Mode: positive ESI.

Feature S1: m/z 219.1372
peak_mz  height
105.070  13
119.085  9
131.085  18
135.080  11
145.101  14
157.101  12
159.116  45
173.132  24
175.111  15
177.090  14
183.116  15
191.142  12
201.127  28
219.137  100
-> The ion is C14H19O2+. Observed at 4.0 min.

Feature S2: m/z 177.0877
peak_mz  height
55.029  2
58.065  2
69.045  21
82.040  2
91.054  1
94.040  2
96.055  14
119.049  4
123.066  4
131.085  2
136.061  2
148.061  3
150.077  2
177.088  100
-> Tentative composition C7H9N6+. Observed at 4.4 min.

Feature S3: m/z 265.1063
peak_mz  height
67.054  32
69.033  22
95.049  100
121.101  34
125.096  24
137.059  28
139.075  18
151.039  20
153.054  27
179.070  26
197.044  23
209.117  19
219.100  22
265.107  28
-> The ion is C14H17O5+. Observed at 3.9 min.

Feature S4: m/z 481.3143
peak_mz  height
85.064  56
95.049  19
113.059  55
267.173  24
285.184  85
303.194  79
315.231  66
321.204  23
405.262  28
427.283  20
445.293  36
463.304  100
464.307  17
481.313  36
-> The ion is C27H45O7+. Observed at 4.3 min.

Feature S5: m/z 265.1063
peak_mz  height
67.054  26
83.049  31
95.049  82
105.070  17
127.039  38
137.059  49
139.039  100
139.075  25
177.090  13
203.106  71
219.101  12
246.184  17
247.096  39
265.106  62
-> The ion is C14H17O5+. Observed at 4.4 min.

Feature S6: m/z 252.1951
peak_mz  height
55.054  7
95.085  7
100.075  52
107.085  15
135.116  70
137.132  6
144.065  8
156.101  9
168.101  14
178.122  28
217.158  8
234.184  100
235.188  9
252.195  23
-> The ion is C15H26NO2+. Observed at 4.1 min.

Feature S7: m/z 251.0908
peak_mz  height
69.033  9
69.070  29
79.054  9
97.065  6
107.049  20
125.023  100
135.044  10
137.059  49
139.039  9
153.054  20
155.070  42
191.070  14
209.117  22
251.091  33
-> The ion is C13H15O5+. Observed at 4.1 min.

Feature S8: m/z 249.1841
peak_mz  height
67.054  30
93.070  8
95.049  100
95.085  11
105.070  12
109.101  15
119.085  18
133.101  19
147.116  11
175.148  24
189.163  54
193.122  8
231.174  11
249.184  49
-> The ion is C16H25O2+. Observed at 4.3 min.

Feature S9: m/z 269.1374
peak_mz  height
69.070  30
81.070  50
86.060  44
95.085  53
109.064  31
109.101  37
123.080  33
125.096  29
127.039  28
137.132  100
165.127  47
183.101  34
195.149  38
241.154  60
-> The ion is C14H21O5+. Observed at 4.0 min.

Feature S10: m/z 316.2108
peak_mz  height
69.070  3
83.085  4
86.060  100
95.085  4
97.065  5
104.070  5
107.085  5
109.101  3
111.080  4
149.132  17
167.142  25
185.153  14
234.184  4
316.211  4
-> Likely formula C16H29NO5 ([M+H]+, ion C16H30NO5+). Likely class: Carboxylic acids and derivatives. Observed at 4.1 min.
Structure candidates for C16H29NO5 [M+H]+, most likely first: O=C(O)CCCCCCCCCCC(=O)NCCCC(=O)O (in silico), p=0.11 | not listed, p=0.89

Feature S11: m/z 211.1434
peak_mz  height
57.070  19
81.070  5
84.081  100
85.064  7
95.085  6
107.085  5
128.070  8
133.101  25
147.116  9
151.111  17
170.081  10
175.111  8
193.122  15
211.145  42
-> The ion is C11H19N2O2+. Observed at 3.9 min.

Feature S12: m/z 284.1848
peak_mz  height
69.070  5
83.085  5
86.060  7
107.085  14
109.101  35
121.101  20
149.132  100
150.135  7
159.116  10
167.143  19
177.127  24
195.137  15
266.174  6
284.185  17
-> The ion is C15H26NO4+. Observed at 4.1 min.

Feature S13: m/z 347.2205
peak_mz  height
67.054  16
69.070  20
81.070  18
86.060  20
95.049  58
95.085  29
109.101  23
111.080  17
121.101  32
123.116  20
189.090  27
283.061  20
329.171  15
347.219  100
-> The ion is C21H31O4+. Observed at 4.3 min.
Structure candidates for C21H32O5 [M+H-H2O]+, most likely first: Pteridic acid A, CCC1C=CC2(OC1C)OC(C(C)C=CC=CC(=O)O)C(C)C(O)C2C, p=0.15 | not listed, p=0.85

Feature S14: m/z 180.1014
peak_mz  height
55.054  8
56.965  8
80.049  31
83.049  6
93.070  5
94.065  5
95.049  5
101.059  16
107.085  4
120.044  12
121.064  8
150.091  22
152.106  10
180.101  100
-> The ion is C10H14NO2+. Observed at 3.9 min.

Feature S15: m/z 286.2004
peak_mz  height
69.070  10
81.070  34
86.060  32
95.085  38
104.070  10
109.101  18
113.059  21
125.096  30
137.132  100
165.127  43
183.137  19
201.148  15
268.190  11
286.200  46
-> The ion is C15H28NO4+. Observed at 4.0 min.

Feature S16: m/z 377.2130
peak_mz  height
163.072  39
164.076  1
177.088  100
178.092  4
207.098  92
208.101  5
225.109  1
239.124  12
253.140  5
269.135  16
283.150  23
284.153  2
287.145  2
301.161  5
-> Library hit: COCN(CO)c1nc(N(COC)COC)nc(N(COC)COC)n1; C14H28N6O6; [M+H]+. No standard was run, so an isomer is possible. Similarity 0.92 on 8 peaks. Observed at 4.3 min.

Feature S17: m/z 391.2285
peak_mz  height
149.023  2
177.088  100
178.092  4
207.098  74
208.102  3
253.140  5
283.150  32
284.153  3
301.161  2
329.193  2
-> Level 2: Hexa(methoxymethyl)melamine | C15H30N6O6 | [M+H]+ | COCN(COC)c1nc(N(COC)COC)nc(N(COC)COC)n1. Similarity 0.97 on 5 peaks. Observed at 4.4 min.

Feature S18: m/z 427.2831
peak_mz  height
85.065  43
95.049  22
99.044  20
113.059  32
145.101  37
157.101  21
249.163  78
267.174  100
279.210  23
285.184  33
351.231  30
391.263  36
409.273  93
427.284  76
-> The ion is C27H39O4+. Observed at 3.9 min.

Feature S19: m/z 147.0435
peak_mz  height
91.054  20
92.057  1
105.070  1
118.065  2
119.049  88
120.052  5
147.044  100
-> The ion is C9H7O2+. Observed at 3.9 min.

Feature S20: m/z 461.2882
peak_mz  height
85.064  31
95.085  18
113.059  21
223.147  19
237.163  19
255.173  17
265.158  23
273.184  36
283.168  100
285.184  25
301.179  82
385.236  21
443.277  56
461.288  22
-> The ion is C27H41O6+. Observed at 4.4 min.

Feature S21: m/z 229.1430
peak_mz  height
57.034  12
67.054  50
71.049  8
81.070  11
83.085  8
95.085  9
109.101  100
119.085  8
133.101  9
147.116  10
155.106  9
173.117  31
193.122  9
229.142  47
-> The ion is C12H21O4+. Observed at 4.4 min.

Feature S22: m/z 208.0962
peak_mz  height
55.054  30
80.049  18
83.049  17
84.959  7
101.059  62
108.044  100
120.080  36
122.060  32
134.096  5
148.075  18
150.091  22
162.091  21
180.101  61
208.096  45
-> The ion is C11H14NO3+. Observed at 3.9 min.
Structure candidates, most likely first: 5-[2-formyl-5-(hydroxymethyl)pyrrol-1-yl]pentanoic acid, O=Cc1ccc(CO)n1CCCCC(=O)O as [M+H-H2O]+ (in silico), p=0.06 | CC(C)C1C(=O)OCc2ccc(C=O)n21 as [M+H]+, p=0.06 | CC(CC(=O)O)Cn1c(C=O)ccc1CO as [M+H-H2O]+ (in silico), p=0.03 | not listed, p=0.85

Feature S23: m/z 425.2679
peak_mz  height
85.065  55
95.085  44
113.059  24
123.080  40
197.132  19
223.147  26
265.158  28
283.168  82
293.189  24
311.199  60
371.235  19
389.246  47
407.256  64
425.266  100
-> Tentative composition C27H37O4+. Observed at 4.3 min.

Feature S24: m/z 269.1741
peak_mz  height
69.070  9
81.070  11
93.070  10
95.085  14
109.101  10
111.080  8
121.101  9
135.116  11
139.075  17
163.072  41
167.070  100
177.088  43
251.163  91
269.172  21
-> Likely formula C15H24O4 ([M+H]+, ion C15H25O4+). Observed at 4.3 min.

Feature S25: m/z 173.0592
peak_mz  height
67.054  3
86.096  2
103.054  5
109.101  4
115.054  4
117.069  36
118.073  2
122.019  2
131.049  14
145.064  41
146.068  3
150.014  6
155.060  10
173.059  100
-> The ion is C11H9O2+. Observed at 4.3 min.

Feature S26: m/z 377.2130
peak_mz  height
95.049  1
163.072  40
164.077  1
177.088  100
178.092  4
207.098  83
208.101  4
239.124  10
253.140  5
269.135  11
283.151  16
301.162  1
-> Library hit: COCN(CO)c1nc(N(COC)COC)nc(N(COC)COC)n1; C14H28N6O6; [M+H]+. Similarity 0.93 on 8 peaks. Observed at 3.8 min.

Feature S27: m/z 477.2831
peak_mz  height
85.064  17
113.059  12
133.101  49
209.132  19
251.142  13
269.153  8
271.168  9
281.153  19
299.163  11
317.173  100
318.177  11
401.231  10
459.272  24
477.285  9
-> The ion is C27H41O7+. Observed at 4.3 min.

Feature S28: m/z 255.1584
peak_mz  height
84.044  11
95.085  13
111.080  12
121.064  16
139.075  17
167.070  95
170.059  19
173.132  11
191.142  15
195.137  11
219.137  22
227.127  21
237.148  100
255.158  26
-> The ion is C14H23O4+. Observed at 4.0 min.

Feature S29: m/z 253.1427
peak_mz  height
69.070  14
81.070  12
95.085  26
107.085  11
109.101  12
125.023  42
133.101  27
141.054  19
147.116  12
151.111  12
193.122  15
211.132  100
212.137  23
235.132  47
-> Likely formula C14H20O4 ([M+H]+, ion C14H21O4+). Observed at 4.3 min.

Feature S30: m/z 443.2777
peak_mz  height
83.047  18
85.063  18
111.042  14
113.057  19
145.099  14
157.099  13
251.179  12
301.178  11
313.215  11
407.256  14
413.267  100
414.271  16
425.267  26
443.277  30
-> The ion is C27H39O5+. Observed at 3.9 min.

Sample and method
Organism or sample type: Alternaria
MS platform: Q Exactive
Method: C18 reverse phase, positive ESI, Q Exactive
Material: fungal culture extract
Time: 3 weeks
Extract: ethyl acetate
Title: Chemical and Genetic Fungal Diversity
MassIVE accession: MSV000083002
